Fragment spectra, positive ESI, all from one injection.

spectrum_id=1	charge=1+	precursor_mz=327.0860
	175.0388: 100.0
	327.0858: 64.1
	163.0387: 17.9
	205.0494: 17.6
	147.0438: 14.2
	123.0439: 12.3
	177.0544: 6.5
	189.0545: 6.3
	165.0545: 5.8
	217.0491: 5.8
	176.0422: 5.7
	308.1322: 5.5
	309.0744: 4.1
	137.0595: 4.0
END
Ion formula C18H15O6+; adduct and structure open. Class: Flavonoids. Retention time: 3.0 min.
Assigned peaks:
  123.0439: C7H7O2+
  137.0595: C8H9O2+ (loss of C10H6O4)
  147.0438: C9H7O2+ (loss of C9H8O4)
  163.0387: C9H7O3+ (loss of C9H8O3)
  165.0545: C9H9O3+ (loss of C9H6O3)
  175.0388: C10H7O3+ (loss of C8H8O3)
  177.0544: C10H9O3+ (loss of C8H6O3)
  189.0545: C11H9O3+ (loss of C7H6O3)
  205.0494: C11H9O4+ (loss of C7H6O2)
  217.0491: C12H9O4+ (loss of C6H6O2)
  309.0744: C18H13O5+ (loss of H2O)
  327.0858: C18H15O6+ precursor

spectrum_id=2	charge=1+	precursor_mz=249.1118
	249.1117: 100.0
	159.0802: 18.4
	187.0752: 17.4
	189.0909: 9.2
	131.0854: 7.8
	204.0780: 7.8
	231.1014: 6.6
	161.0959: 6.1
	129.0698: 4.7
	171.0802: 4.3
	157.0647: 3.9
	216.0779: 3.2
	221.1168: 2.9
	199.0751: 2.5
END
Ion formula C14H17O4+; adduct and structure open. Retention time: 2.9 min.
Assigned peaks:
  129.0698: C10H9+ (loss of C4H8O4)
  131.0854: C10H11+ (loss of C4H6O4)
  157.0647: C11H9O+ (loss of C3H8O3)
  159.0802: C11H11O+ (loss of C3H6O3)
  161.0959: C11H13O+ (loss of C3H4O3)
  171.0802: C12H11O+ (loss of C2H6O3)
  187.0752: C12H11O2+ (loss of C2H6O2)
  189.0909: C12H13O2+ (loss of C2H4O2)
  199.0751: C13H11O2+ (loss of CH6O2)
  204.0780: C12H12O3+•
  216.0779: C13H12O3+•
  221.1168: C13H17O3+ (loss of CO)
  231.1014: C14H15O3+ (loss of H2O)
  249.1117: C14H17O4+ precursor

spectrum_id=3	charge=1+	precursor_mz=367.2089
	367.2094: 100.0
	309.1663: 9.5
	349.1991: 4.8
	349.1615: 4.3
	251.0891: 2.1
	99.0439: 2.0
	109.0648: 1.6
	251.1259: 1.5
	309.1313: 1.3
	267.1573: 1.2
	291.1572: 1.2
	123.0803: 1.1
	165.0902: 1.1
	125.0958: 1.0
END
Ion C18H32NaO6+, likely [M+Na]+ of C18H32O6; structure open. Retention time: 3.1 min.
Assigned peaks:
  99.0439: C5H7O2+
  109.0648: C7H9O+
  123.0803: C8H11O+
  125.0958: C8H13O+
  165.0902: C10H13O2+
  251.0891: C11H16NaO5+ (loss of C7H16O)
  251.1259: C12H20NaO4+ (loss of C6H12O2)
  267.1573: C13H24NaO4+ (loss of C5H8O2)
  291.1572: C15H24NaO4+ (loss of C3H8O2)
  309.1313: C14H22NaO6+ (loss of C4H10)
  309.1663: C15H26NaO5+ (loss of C3H6O)
  349.1991: C18H30NaO5+ (loss of H2O)
  367.2094: C18H32NaO6+ precursor

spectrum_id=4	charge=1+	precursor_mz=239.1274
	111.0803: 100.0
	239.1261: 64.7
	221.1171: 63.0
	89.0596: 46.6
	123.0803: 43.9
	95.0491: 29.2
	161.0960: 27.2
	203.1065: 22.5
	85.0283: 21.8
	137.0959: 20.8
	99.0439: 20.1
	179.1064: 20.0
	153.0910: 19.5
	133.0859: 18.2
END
Ion C13H19O4+, likely [M+H]+ of C13H18O4; structure open. Retention time: 2.9 min.
Assigned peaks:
  85.0283: C4H5O2+ (loss of C9H14O2)
  89.0596: C4H9O2+ (loss of C9H10O2)
  95.0491: C6H7O+ (loss of C7H12O3)
  99.0439: C5H7O2+ (loss of C8H12O2)
  111.0803: C7H11O+ (loss of C6H8O3)
  123.0803: C8H11O+ (loss of C5H8O3)
  133.0859: C6H13O3+ (loss of C7H6O)
  137.0959: C9H13O+ (loss of C4H6O3)
  153.0910: C9H13O2+ (loss of C4H6O2)
  161.0960: C11H13O+ (loss of C2H6O3)
  179.1064: C11H15O2+ (loss of C2H4O2)
  203.1065: C13H15O2+ (loss of 2 H2O)
  221.1171: C13H17O3+ (loss of H2O)
  239.1261: C13H19O4+ precursor

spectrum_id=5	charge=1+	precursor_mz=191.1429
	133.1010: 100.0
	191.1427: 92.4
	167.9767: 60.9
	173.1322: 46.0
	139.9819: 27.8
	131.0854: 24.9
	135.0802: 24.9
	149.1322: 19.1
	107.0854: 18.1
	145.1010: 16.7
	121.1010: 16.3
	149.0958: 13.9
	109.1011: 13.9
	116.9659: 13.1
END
Ion formula C13H19O+; adduct and structure open. Retention time: 3.2 min.
Assigned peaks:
  107.0854: C8H11+ (loss of C5H8O)
  109.1011: C8H13+ (loss of C5H6O)
  121.1010: C9H13+ (loss of C4H6O)
  131.0854: C10H11+ (loss of C3H8O)
  133.1010: C10H13+ (loss of C3H6O)
  135.0802: C9H11O+ (loss of C4H8)
  145.1010: C11H13+ (loss of C2H6O)
  149.0958: C10H13O+ (loss of C3H6)
  149.1322: C11H17+ (loss of C2H2O)
  173.1322: C13H17+ (loss of H2O)
  191.1427: C13H19O+ precursor

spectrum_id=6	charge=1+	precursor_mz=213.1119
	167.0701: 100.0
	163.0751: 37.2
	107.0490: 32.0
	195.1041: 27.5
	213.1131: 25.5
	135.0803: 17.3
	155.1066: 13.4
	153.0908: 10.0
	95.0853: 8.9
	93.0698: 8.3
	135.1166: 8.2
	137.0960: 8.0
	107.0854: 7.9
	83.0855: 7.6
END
Ion formula C11H17O4+; adduct and structure open. Class: Phenols. Retention time: 2.8 min.
Assigned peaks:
  83.0855: C6H11+ (loss of C5H6O4)
  93.0698: C7H9+ (loss of C4H8O4)
  95.0853: C7H11+ (loss of C4H6O4)
  107.0490: C7H7O+ (loss of C4H10O3)
  107.0854: C8H11+ (loss of C3H6O4)
  135.0803: C9H11O+ (loss of C2H6O3)
  135.1166: C10H15+ (loss of CH2O4)
  137.0960: C9H13O+ (loss of C2H4O3)
  153.0908: C9H13O2+ (loss of C2H4O2)
  155.1066: C9H15O2+ (loss of C2H2O2)
  163.0751: C10H11O2+ (loss of CH6O2)
  167.0701: C9H11O3+ (loss of C2H6O)
  213.1131: C11H17O4+ precursor

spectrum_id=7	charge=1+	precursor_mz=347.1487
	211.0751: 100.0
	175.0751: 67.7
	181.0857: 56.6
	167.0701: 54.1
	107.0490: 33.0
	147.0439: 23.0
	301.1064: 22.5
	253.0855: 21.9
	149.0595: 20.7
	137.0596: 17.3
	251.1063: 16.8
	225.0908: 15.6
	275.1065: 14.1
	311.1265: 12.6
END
Ion formula C19H23O6+; adduct and structure open. Retention time: 2.7 min.
Assigned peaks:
  107.0490: C7H7O+
  137.0596: C8H9O2+
  147.0439: C9H7O2+
  149.0595: C9H9O2+ (loss of C10H14O4)
  167.0701: C9H11O3+ (loss of C10H12O3)
  175.0751: C11H11O2+ (loss of C8H12O4)
  181.0857: C10H13O3+ (loss of C9H10O3)
  211.0751: C14H11O2+ (loss of C5H12O4)
  225.0908: C15H13O2+ (loss of C4H10O4)
  251.1063: C17H15O2+ (loss of C2H8O4)
  253.0855: C16H13O3+ (loss of C3H10O3)
  275.1065: C19H15O2+ (loss of H8O4)
  301.1064: C17H17O5+ (loss of C2H6O)
  311.1265: C19H19O4+ (loss of 2 H2O)

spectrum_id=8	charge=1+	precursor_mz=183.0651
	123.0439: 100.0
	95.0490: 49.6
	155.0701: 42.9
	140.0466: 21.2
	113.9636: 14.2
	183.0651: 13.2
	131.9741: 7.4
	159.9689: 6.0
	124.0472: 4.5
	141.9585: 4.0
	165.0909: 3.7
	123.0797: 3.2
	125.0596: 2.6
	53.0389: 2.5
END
Level 2: Syringaldehyde | C9H10O4 | [M+H]+ | COc1cc(C=O)cc(OC)c1O A positional isomer or stereoisomer could give the same spectrum. Compound class: Phenols. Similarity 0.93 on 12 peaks. Retention time: 2.7 min.
Assigned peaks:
  53.0389: C4H5+ (loss of C5H6O4)
  95.0490: C6H7O+ (loss of C3H4O3)
  123.0439: C7H7O2+ (loss of C2H4O2)
  140.0466: C7H8O3+•
  155.0701: C8H11O3+ (loss of CO)
  183.0651: C9H11O4+ precursor

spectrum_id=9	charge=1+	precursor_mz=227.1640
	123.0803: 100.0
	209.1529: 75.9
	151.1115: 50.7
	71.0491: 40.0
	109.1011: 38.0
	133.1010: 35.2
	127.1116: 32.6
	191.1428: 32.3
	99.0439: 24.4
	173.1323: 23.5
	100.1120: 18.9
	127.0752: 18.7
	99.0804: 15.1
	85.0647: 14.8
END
Ion C13H23O3+, likely [M+H]+ of C13H22O3; structure open. Retention time: 2.9 min.
Assigned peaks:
  71.0491: C4H7O+ (loss of C9H16O2)
  85.0647: C5H9O+ (loss of C8H14O2)
  99.0439: C5H7O2+ (loss of C8H16O)
  99.0804: C6H11O+ (loss of C7H12O2)
  109.1011: C8H13+ (loss of C5H10O3)
  123.0803: C8H11O+ (loss of C5H12O2)
  127.0752: C7H11O2+ (loss of C6H12O)
  127.1116: C8H15O+ (loss of C5H8O2)
  133.1010: C10H13+ (loss of C3H10O3)
  151.1115: C10H15O+ (loss of C3H8O2)
  173.1323: C13H17+ (loss of 3 H2O)
  191.1428: C13H19O+ (loss of 2 H2O)
  209.1529: C13H21O2+ (loss of H2O)

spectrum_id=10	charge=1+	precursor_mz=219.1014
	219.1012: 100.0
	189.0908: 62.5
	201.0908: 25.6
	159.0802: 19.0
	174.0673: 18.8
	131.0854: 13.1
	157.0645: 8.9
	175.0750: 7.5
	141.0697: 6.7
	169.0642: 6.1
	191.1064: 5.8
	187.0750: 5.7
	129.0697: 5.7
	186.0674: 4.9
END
Ion formula C13H15O3+; adduct and structure open. Retention time: 3.2 min.
Assigned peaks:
  129.0697: C10H9+ (loss of C3H6O3)
  131.0854: C10H11+ (loss of C3H4O3)
  141.0697: C11H9+ (loss of C2H6O3)
  157.0645: C11H9O+ (loss of C2H6O2)
  159.0802: C11H11O+ (loss of C2H4O2)
  169.0642: C12H9O+ (loss of CH6O2)
  174.0673: C11H10O2+•
  175.0750: C11H11O2+ (loss of C2H4O)
  187.0750: C12H11O2+ (loss of CH4O)
  189.0908: C12H13O2+ (loss of CH2O)
  191.1064: C12H15O2+ (loss of CO)
  201.0908: C13H13O2+ (loss of H2O)
  219.1012: C13H15O3+ precursor

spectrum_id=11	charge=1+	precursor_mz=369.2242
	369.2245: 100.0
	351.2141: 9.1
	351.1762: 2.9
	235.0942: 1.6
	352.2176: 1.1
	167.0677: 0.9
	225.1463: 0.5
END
Ion C18H34NaO6+, likely [M+Na]+ of C18H34O6; structure open. Retention time: 2.8 min.
Assigned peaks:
  167.0677: C7H12NaO3+
  225.1463: C11H22NaO3+ (loss of C7H12O3)
  351.2141: C18H32NaO5+ (loss of H2O)
  369.2245: C18H34NaO6+ precursor
Ranked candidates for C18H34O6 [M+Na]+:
  0.14 Phloionic acid, O=C(O)CCCCCCCC(O)C(O)CCCCCCCC(=O)O
  0.03 13-(2,3-dihydroxycyclopentyl)-6,7-dihydroxytridecanoic acid, O=C(O)CCCCC(O)C(O)CCCCCCC1CCC(O)C1O
  0.83 other

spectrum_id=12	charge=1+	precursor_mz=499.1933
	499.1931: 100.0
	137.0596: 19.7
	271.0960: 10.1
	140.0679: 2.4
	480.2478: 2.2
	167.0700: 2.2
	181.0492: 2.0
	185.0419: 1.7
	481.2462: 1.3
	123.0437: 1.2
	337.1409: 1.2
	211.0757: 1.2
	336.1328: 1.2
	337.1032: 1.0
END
Ion C25H32NaO9+, likely [M+Na]+ of C25H32O9; structure open. Retention time: 2.9 min.
Assigned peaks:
  123.0437: C7H7O2+
  137.0596: C8H9O2+
  167.0700: C9H11O3+
  181.0492: C9H9O4+
  185.0419: C6H10NaO5+
  211.0757: C14H11O2+
  271.0960: C16H15O4+
  337.1032: C18H18NaO5+ (loss of C7H14O4)
  337.1409: C19H22NaO4+ (loss of C6H10O5)
  499.1931: C25H32NaO9+ precursor

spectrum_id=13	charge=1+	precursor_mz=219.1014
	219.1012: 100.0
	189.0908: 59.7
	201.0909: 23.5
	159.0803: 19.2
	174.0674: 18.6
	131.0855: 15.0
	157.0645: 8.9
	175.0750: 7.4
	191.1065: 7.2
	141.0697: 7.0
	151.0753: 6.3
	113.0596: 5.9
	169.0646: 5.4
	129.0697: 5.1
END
Ion formula C13H15O3+; adduct and structure open. Retention time: 2.9 min.
Assigned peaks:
  113.0596: C6H9O2+ (loss of C7H6O)
  129.0697: C10H9+ (loss of C3H6O3)
  131.0855: C10H11+ (loss of C3H4O3)
  141.0697: C11H9+ (loss of C2H6O3)
  151.0753: C9H11O2+ (loss of C4H4O)
  157.0645: C11H9O+ (loss of C2H6O2)
  159.0803: C11H11O+ (loss of C2H4O2)
  169.0646: C12H9O+ (loss of CH6O2)
  174.0674: C11H10O2+•
  175.0750: C11H11O2+ (loss of C2H4O)
  189.0908: C12H13O2+ (loss of CH2O)
  191.1065: C12H15O2+ (loss of CO)
  201.0909: C13H13O2+ (loss of H2O)
  219.1012: C13H15O3+ precursor

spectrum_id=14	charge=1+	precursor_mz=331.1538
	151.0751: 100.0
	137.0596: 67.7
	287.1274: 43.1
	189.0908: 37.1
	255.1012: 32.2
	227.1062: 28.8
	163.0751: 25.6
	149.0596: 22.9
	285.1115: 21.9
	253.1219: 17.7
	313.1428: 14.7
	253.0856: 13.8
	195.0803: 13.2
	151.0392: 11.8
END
Ion formula C19H23O5+; adduct and structure open. Retention time: 3.2 min.
Assigned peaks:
  137.0596: C8H9O2+ (loss of C11H14O3)
  149.0596: C9H9O2+ (loss of C10H14O3)
  151.0392: C8H7O3+ (loss of C11H16O2)
  151.0751: C9H11O2+ (loss of C10H12O3)
  163.0751: C10H11O2+ (loss of C9H12O3)
  189.0908: C12H13O2+ (loss of C7H10O3)
  195.0803: C14H11O+ (loss of C5H12O4)
  227.1062: C15H15O2+ (loss of C4H8O3)
  253.0856: C16H13O3+ (loss of C3H10O2)
  253.1219: C17H17O2+ (loss of C2H6O3)
  255.1012: C16H15O3+ (loss of C3H8O2)
  285.1115: C17H17O4+ (loss of C2H6O)
  287.1274: C17H19O4+ (loss of C2H4O)
  313.1428: C19H21O4+ (loss of H2O)

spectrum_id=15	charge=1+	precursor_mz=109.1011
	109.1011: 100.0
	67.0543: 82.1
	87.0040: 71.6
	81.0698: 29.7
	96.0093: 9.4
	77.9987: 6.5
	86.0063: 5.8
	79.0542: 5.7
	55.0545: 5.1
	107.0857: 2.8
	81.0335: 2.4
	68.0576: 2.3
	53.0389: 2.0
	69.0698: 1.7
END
Ion formula C8H13+; adduct and structure open. Retention time: 3.2 min.
Assigned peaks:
  55.0545: C4H7+ (loss of C4H6)
  67.0543: C5H7+ (loss of C3H6)
  79.0542: C6H7+ (loss of C2H6)
  81.0698: C6H9+ (loss of C2H4)
  109.1011: C8H13+ precursor

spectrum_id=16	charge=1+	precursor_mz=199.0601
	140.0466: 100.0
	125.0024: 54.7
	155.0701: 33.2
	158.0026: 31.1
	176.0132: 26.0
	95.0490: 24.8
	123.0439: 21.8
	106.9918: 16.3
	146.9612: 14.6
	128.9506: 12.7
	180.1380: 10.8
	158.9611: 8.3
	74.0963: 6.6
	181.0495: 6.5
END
Ion C9H11O5+, likely [M+H]+ of C9H10O5; structure open. Class: Benzene and substituted derivatives. Retention time: 3.6 min.
Assigned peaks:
  95.0490: C6H7O+ (loss of C3H4O4)
  123.0439: C7H7O2+ (loss of C2H4O3)
  140.0466: C7H8O3+•
  155.0701: C8H11O3+ (loss of CO2)
  181.0495: C9H9O4+ (loss of H2O)
Ranked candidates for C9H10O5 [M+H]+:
  0.30 Syringic acid, COc1cc(C(=O)O)cc(OC)c1O
  0.24 3-Hydroxy-4,5-dimethoxybenzoic acid, COc1cc(C(=O)O)cc(O)c1OC
  0.46 other

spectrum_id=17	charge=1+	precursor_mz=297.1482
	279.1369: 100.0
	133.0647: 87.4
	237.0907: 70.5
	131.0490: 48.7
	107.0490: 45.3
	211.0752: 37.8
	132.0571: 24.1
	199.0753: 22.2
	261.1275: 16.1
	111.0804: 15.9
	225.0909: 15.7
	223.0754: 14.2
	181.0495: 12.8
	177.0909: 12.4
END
Ion formula C19H21O3+; adduct and structure open. Retention time: 3.2 min.
Assigned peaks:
  107.0490: C7H7O+ (loss of C12H14O2)
  111.0804: C7H11O+ (loss of C12H10O2)
  131.0490: C9H7O+ (loss of C10H14O2)
  132.0571: C9H8O+•
  133.0647: C9H9O+ (loss of C10H12O2)
  177.0909: C11H13O2+ (loss of C8H8O)
  199.0753: C13H11O2+ (loss of C6H10O)
  211.0752: C14H11O2+ (loss of C5H10O)
  223.0754: C15H11O2+ (loss of C4H10O)
  225.0909: C15H13O2+ (loss of C4H8O)
  237.0907: C16H13O2+ (loss of C3H8O)
  261.1275: C19H17O+ (loss of 2 H2O)
  279.1369: C19H19O2+ (loss of H2O)

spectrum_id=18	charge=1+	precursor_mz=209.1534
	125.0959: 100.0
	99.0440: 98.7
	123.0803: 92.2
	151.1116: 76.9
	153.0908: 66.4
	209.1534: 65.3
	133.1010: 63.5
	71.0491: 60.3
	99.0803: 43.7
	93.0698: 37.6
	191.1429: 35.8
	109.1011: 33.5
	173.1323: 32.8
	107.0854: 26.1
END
Ion formula C13H21O2+; adduct and structure open. Retention time: 2.9 min.
Assigned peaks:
  71.0491: C4H7O+ (loss of C9H14O)
  93.0698: C7H9+ (loss of C6H12O2)
  99.0440: C5H7O2+ (loss of C8H14)
  99.0803: C6H11O+ (loss of C7H10O)
  107.0854: C8H11+ (loss of C5H10O2)
  109.1011: C8H13+ (loss of C5H8O2)
  123.0803: C8H11O+ (loss of C5H10O)
  125.0959: C8H13O+ (loss of C5H8O)
  133.1010: C10H13+ (loss of C3H8O2)
  151.1116: C10H15O+ (loss of C3H6O)
  153.0908: C9H13O2+ (loss of C4H8)
  173.1323: C13H17+ (loss of 2 H2O)
  191.1429: C13H19O+ (loss of H2O)
  209.1534: C13H21O2+ precursor

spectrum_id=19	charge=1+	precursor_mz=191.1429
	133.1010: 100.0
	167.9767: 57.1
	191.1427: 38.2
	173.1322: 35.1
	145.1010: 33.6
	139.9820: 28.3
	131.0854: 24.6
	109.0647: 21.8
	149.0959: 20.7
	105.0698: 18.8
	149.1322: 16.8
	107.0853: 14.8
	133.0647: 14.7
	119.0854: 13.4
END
Ion formula C13H19O+; adduct and structure open. Retention time: 3.5 min.
Assigned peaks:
  105.0698: C8H9+ (loss of C5H10O)
  107.0853: C8H11+ (loss of C5H8O)
  109.0647: C7H9O+ (loss of C6H10)
  119.0854: C9H11+ (loss of C4H8O)
  131.0854: C10H11+ (loss of C3H8O)
  133.0647: C9H9O+ (loss of C4H10)
  133.1010: C10H13+ (loss of C3H6O)
  145.1010: C11H13+ (loss of C2H6O)
  149.0959: C10H13O+ (loss of C3H6)
  149.1322: C11H17+ (loss of C2H2O)
  173.1322: C13H17+ (loss of H2O)
  191.1427: C13H19O+ precursor

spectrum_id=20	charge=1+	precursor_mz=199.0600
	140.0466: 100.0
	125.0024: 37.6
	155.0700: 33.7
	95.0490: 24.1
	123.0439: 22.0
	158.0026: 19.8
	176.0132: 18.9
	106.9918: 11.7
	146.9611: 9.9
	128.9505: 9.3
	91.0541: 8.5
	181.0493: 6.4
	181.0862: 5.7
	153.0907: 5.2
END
Ion C9H11O5+, likely [M+H]+ of C9H10O5; structure open. Class: Benzene and substituted derivatives. Retention time: 3.0 min.
Assigned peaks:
  91.0541: C7H7+ (loss of C2H4O5)
  95.0490: C6H7O+ (loss of C3H4O4)
  123.0439: C7H7O2+ (loss of C2H4O3)
  140.0466: C7H8O3+•
  155.0700: C8H11O3+ (loss of CO2)
  181.0493: C9H9O4+ (loss of H2O)
Ranked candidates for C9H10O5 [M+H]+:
  0.30 Syringic acid, COc1cc(C(=O)O)cc(OC)c1O
  0.24 3-Hydroxy-4,5-dimethoxybenzoic acid, COc1cc(C(=O)O)cc(O)c1OC
  0.46 other

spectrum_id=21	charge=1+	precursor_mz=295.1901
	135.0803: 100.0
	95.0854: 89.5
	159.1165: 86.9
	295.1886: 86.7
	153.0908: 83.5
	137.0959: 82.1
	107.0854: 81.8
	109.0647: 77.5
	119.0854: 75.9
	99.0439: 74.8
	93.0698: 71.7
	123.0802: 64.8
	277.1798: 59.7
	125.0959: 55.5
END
Ion C17H27O4+, likely [M+H]+ of C17H26O4; structure open. Retention time: 3.6 min.
Assigned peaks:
  93.0698: C7H9+
  95.0854: C7H11+
  99.0439: C5H7O2+ (loss of C12H20O2)
  107.0854: C8H11+ (loss of C9H16O4)
  109.0647: C7H9O+ (loss of C10H18O3)
  119.0854: C9H11+ (loss of C8H16O4)
  123.0802: C8H11O+ (loss of C9H16O3)
  125.0959: C8H13O+ (loss of C9H14O3)
  135.0803: C9H11O+ (loss of C8H16O3)
  137.0959: C9H13O+ (loss of C8H14O3)
  153.0908: C9H13O2+ (loss of C8H14O2)
  159.1165: C12H15+ (loss of C5H12O4)
  277.1798: C17H25O3+ (loss of H2O)
  295.1886: C17H27O4+ precursor

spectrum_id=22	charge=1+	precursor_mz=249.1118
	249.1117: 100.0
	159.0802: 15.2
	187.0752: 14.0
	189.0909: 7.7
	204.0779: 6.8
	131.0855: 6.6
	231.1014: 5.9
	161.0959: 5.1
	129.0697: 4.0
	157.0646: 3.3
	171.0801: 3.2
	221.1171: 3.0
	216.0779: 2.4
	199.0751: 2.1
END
Ion formula C14H17O4+; adduct and structure open. Retention time: 3.1 min.
Assigned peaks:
  129.0697: C10H9+ (loss of C4H8O4)
  131.0855: C10H11+ (loss of C4H6O4)
  157.0646: C11H9O+ (loss of C3H8O3)
  159.0802: C11H11O+ (loss of C3H6O3)
  161.0959: C11H13O+ (loss of C3H4O3)
  171.0801: C12H11O+ (loss of C2H6O3)
  187.0752: C12H11O2+ (loss of C2H6O2)
  189.0909: C12H13O2+ (loss of C2H4O2)
  199.0751: C13H11O2+ (loss of CH6O2)
  204.0779: C12H12O3+•
  216.0779: C13H12O3+•
  221.1171: C13H17O3+ (loss of CO)
  231.1014: C14H15O3+ (loss of H2O)
  249.1117: C14H17O4+ precursor

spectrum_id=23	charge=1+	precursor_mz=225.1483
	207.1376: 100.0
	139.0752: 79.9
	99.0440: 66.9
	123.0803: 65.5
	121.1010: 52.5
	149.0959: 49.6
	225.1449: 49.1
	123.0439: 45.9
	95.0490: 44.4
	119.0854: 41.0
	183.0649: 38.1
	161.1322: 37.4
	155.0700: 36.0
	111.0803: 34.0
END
Ion formula C13H21O3+; adduct and structure open. Retention time: 2.8 min.
Assigned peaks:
  95.0490: C6H7O+ (loss of C7H14O2)
  99.0440: C5H7O2+ (loss of C8H14O)
  111.0803: C7H11O+ (loss of C6H10O2)
  119.0854: C9H11+ (loss of C4H10O3)
  121.1010: C9H13+ (loss of C4H8O3)
  123.0439: C7H7O2+ (loss of C6H14O)
  123.0803: C8H11O+ (loss of C5H10O2)
  139.0752: C8H11O2+ (loss of C5H10O)
  149.0959: C10H13O+ (loss of C3H8O2)
  155.0700: C8H11O3+ (loss of C5H10)
  161.1322: C12H17+ (loss of CH2O2 + H2O)
  207.1376: C13H19O2+ (loss of H2O)

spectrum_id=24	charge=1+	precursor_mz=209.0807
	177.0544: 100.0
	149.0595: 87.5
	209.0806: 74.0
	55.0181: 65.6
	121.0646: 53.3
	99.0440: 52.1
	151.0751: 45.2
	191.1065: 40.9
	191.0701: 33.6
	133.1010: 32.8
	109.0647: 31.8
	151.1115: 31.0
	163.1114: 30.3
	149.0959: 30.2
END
Ion formula C11H13O4+; adduct and structure open. Retention time: 3.6 min.
Assigned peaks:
  55.0181: C3H3O+ (loss of C8H10O3)
  99.0440: C5H7O2+ (loss of C6H6O2)
  109.0647: C7H9O+ (loss of C4H4O3)
  121.0646: C8H9O+ (loss of C3H4O3)
  149.0595: C9H9O2+ (loss of C2H4O2)
  151.0751: C9H11O2+ (loss of C2H2O2)
  177.0544: C10H9O3+ (loss of CH4O)
  191.0701: C11H11O3+ (loss of H2O)
  209.0806: C11H13O4+ precursor

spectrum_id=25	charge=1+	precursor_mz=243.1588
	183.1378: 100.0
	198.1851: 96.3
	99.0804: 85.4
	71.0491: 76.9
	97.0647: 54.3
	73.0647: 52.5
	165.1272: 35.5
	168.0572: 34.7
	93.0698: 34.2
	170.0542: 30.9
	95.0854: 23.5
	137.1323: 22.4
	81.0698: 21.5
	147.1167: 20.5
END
Ion C13H23O4+, likely [M+H]+ of C13H22O4; structure open. Retention time: 3.5 min.
Assigned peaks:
  71.0491: C4H7O+ (loss of C9H16O3)
  73.0647: C4H9O+ (loss of C9H14O3)
  81.0698: C6H9+ (loss of C7H14O4)
  93.0698: C7H9+ (loss of C6H14O4)
  95.0854: C7H11+ (loss of C6H12O4)
  97.0647: C6H9O+ (loss of C7H14O3)
  99.0804: C6H11O+ (loss of C7H12O3)
  137.1323: C10H17+ (loss of C3H6O4)
  147.1167: C11H15+ (loss of C2H8O4)
  165.1272: C11H17O+ (loss of C2H6O3)
  183.1378: C11H19O2+ (loss of C2H4O2)

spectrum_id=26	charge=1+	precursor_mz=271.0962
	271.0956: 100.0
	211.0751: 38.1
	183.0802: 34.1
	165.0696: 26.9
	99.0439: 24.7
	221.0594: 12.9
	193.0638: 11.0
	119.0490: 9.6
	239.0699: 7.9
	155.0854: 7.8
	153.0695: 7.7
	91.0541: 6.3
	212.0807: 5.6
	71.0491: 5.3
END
Ion formula C16H15O4+; adduct and structure open. Class: Stilbenes. Retention time: 3.5 min.
Assigned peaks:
  71.0491: C4H7O+
  91.0541: C7H7+ (loss of C9H8O4)
  99.0439: C5H7O2+ (loss of C11H8O2)
  119.0490: C8H7O+ (loss of C8H8O3)
  153.0695: C12H9+ (loss of C4H6O4)
  155.0854: C12H11+ (loss of C4H4O4)
  165.0696: C13H9+ (loss of C3H6O4)
  183.0802: C13H11O+ (loss of C3H4O3)
  193.0638: C14H9O+ (loss of C2H6O3)
  211.0751: C14H11O2+ (loss of C2H4O2)
  221.0594: C15H9O2+ (loss of CH6O2)
  239.0699: C15H11O3+ (loss of CH4O)
  271.0956: C16H15O4+ precursor

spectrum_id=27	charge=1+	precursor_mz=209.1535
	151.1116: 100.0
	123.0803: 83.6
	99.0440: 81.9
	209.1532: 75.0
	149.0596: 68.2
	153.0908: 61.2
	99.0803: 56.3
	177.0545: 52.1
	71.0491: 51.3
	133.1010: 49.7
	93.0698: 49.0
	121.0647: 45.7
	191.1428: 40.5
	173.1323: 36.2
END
Ion formula C13H21O2+; adduct and structure open. Retention time: 3.1 min.
Assigned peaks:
  71.0491: C4H7O+ (loss of C9H14O)
  93.0698: C7H9+ (loss of C6H12O2)
  99.0440: C5H7O2+ (loss of C8H14)
  99.0803: C6H11O+ (loss of C7H10O)
  121.0647: C8H9O+ (loss of C5H12O)
  123.0803: C8H11O+ (loss of C5H10O)
  133.1010: C10H13+ (loss of C3H8O2)
  151.1116: C10H15O+ (loss of C3H6O)
  153.0908: C9H13O2+ (loss of C4H8)
  173.1323: C13H17+ (loss of 2 H2O)
  191.1428: C13H19O+ (loss of H2O)
  209.1532: C13H21O2+ precursor

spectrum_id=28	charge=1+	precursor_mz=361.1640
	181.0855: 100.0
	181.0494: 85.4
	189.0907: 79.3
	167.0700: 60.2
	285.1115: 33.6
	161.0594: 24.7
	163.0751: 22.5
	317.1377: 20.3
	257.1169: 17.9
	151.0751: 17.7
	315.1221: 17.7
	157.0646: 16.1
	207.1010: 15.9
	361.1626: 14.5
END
Ion formula C20H25O6+; adduct and structure open. Retention time: 3.3 min.
Assigned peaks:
  151.0751: C9H11O2+
  157.0646: C11H9O+
  161.0594: C10H9O2+
  163.0751: C10H11O2+ (loss of C10H14O4)
  167.0700: C9H11O3+ (loss of C11H14O3)
  181.0494: C9H9O4+ (loss of C11H16O2)
  181.0855: C10H13O3+ (loss of C10H12O3)
  189.0907: C12H13O2+ (loss of C8H12O4)
  207.1010: C12H15O3+ (loss of C8H10O3)
  257.1169: C16H17O3+ (loss of C4H8O3)
  285.1115: C17H17O4+ (loss of C3H8O2)
  315.1221: C18H19O5+ (loss of C2H6O)
  317.1377: C18H21O5+ (loss of C2H4O)
  361.1626: C20H25O6+ precursor

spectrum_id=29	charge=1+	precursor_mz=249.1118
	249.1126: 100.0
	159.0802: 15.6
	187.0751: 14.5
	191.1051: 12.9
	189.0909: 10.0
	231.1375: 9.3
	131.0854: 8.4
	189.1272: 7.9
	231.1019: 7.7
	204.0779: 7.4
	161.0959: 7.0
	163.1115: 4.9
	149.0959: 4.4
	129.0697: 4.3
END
Ion formula C14H17O4+; adduct and structure open. Retention time: 3.5 min.
Assigned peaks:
  129.0697: C10H9+ (loss of C4H8O4)
  131.0854: C10H11+ (loss of C4H6O4)
  149.0959: C10H13O+ (loss of C4H4O3)
  159.0802: C11H11O+ (loss of C3H6O3)
  161.0959: C11H13O+ (loss of C3H4O3)
  163.1115: C11H15O+ (loss of C3H2O3)
  187.0751: C12H11O2+ (loss of C2H6O2)
  189.0909: C12H13O2+ (loss of C2H4O2)
  204.0779: C12H12O3+•
  231.1019: C14H15O3+ (loss of H2O)
  249.1126: C14H17O4+ precursor

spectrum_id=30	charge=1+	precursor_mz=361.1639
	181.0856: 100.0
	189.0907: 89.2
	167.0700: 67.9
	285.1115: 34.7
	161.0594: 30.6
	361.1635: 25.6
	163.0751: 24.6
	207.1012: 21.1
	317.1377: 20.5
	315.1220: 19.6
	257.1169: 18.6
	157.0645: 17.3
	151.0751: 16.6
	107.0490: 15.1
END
Ion formula C20H25O6+; adduct and structure open. Retention time: 3.4 min.
Assigned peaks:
  107.0490: C7H7O+
  151.0751: C9H11O2+
  157.0645: C11H9O+
  161.0594: C10H9O2+
  163.0751: C10H11O2+ (loss of C10H14O4)
  167.0700: C9H11O3+ (loss of C11H14O3)
  181.0856: C10H13O3+ (loss of C10H12O3)
  189.0907: C12H13O2+ (loss of C8H12O4)
  207.1012: C12H15O3+ (loss of C8H10O3)
  257.1169: C16H17O3+ (loss of C4H8O3)
  285.1115: C17H17O4+ (loss of C3H8O2)
  315.1220: C18H19O5+ (loss of C2H6O)
  317.1377: C18H21O5+ (loss of C2H4O)
  361.1635: C20H25O6+ precursor

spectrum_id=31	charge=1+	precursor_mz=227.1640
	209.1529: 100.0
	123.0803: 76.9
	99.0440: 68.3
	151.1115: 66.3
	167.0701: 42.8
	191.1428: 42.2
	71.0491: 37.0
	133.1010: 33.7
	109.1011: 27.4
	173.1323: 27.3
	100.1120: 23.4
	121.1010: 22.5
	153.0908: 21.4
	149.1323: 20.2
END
Ion C13H23O3+, likely [M+H]+ of C13H22O3; structure open. Retention time: 3.2 min.
Assigned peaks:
  71.0491: C4H7O+ (loss of C9H16O2)
  99.0440: C5H7O2+ (loss of C8H16O)
  109.1011: C8H13+ (loss of C5H10O3)
  121.1010: C9H13+ (loss of C4H10O3)
  123.0803: C8H11O+ (loss of C5H12O2)
  133.1010: C10H13+ (loss of C3H10O3)
  149.1323: C11H17+ (loss of C2H6O3)
  151.1115: C10H15O+ (loss of C3H8O2)
  153.0908: C9H13O2+ (loss of C4H10O)
  173.1323: C13H17+ (loss of 3 H2O)
  191.1428: C13H19O+ (loss of 2 H2O)
  209.1529: C13H21O2+ (loss of H2O)

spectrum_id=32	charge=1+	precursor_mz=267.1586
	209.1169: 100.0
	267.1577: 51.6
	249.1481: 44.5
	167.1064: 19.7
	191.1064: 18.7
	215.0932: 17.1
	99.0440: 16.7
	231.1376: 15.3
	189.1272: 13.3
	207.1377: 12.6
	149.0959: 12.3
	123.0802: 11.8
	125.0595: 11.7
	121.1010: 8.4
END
Ion formula C15H23O4+; adduct and structure open. Retention time: 3.5 min.
Assigned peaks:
  99.0440: C5H7O2+ (loss of C10H16O2)
  121.1010: C9H13+ (loss of C6H10O4)
  123.0802: C8H11O+ (loss of C7H12O3)
  125.0595: C7H9O2+ (loss of C8H14O2)
  149.0959: C10H13O+ (loss of C5H10O3)
  167.1064: C10H15O2+ (loss of C5H8O2)
  189.1272: C13H17O+ (loss of C2H6O3)
  191.1064: C12H15O2+ (loss of C3H8O2)
  207.1377: C13H19O2+ (loss of C2H4O2)
  209.1169: C12H17O3+ (loss of C3H6O)
  231.1376: C15H19O2+ (loss of 2 H2O)
  249.1481: C15H21O3+ (loss of H2O)
  267.1577: C15H23O4+ precursor

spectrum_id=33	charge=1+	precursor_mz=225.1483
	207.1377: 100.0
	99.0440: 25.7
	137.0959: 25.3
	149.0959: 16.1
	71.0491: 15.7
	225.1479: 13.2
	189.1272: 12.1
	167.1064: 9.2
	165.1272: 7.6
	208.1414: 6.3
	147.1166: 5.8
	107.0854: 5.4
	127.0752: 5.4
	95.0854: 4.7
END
Ion formula C13H21O3+; adduct and structure open. Retention time: 3.4 min.
Assigned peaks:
  71.0491: C4H7O+ (loss of C9H14O2)
  95.0854: C7H11+ (loss of C6H10O3)
  99.0440: C5H7O2+ (loss of C8H14O)
  107.0854: C8H11+ (loss of C5H10O3)
  127.0752: C7H11O2+ (loss of C6H10O)
  137.0959: C9H13O+ (loss of C4H8O2)
  147.1166: C11H15+ (loss of C2H6O3)
  149.0959: C10H13O+ (loss of C3H8O2)
  165.1272: C11H17O+ (loss of C2H4O2)
  167.1064: C10H15O2+ (loss of C3H6O)
  189.1272: C13H17O+ (loss of 2 H2O)
  207.1377: C13H19O2+ (loss of H2O)
  225.1479: C13H21O3+ precursor

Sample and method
Source given for the study: built environment
Instrument: Q Exactive
Run details: setting: office building; material: plastic surface swab; extract: 50% ethanol; method: C18 positive ESI Q Exactive Plus; surface location: elevator_floorButton
Data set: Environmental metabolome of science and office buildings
